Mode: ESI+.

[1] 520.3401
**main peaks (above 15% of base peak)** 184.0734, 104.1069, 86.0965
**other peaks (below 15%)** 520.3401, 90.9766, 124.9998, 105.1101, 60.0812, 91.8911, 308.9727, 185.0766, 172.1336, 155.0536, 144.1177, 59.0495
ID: Fragments are those of a lysophosphatidylcholine. Mass fits LPC 18:2, C26H50NO7P, as [M+H]+. Double-bond position and branching are not determined. RT 5.1 min.
Peak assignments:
- 60.0812 C3H10N+
- 86.0965 C5H12N+
- 104.1069 C5H14NO+
- 124.9998 C2H6O4P+
- 184.0734 C5H15NO4P+
- 520.3401 precursor

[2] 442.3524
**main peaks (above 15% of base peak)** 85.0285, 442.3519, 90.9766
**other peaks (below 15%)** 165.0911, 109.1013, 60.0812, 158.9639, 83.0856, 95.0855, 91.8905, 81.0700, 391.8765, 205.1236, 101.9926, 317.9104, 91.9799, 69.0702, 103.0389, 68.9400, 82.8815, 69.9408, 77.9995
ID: Fragments are those of a acylcarnitine. Mass fits CAR 18:1;O, C25H47NO5, as [M+H]+. RT 5.1 min.
Peak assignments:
- 60.0812 C3H10N+
- 81.0700 C6H9+
- 83.0856 C6H11+
- 85.0285 C4H5O2+
- 95.0855 C7H11+
- 109.1013 C8H13+
- 165.0911 C10H13O2+
- 442.3519 precursor

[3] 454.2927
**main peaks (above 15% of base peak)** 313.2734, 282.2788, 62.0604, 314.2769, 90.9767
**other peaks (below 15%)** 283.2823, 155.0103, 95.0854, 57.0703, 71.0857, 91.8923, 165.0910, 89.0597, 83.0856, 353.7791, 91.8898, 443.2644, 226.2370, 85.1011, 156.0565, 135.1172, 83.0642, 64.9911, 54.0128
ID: LPE 16:0, C21H44NO7P, [M+H]+; lysophosphatidylethanolamine by its class-specific fragments. The spectrum gives chain length, not branching or attachment site. RT 5.3 min.
Peak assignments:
- 57.0703 C4H9+
- 62.0604 C2H8NO+
- 71.0857 C5H11+
- 83.0856 C6H11+
- 89.0597 C4H9O2+
- 95.0854 C7H11+
- 155.0103 C3H8O5P+
- 165.0910 C10H13O2+
- 282.2788 C18H36NO+
- 313.2734 C19H37O3+

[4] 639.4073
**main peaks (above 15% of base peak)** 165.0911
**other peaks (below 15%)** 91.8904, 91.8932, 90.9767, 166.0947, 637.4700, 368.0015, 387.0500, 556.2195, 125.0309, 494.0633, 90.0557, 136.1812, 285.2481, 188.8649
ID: Unknown. RT 5.3 min.

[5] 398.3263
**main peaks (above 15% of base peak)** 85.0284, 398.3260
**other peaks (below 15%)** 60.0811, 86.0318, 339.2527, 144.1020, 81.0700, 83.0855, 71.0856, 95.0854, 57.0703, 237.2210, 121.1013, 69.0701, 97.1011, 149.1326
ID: Level 3: CAR 16:1 | C23H43NO4 | [M+H]+. RT 5.1 min.
Peak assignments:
- 60.0811 C3H10N+
- 85.0284 C4H5O2+
- 398.3260 precursor

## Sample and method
Organism: Homo sapiens
Acquired on: Q Exactive
Preparation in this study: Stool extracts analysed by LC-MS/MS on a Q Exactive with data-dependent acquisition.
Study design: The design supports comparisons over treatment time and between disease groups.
Clinical group: inflammatory bowel disease
Material: feces
Time: week 3
Title: Untargeted Metabolomics Samples UCSD
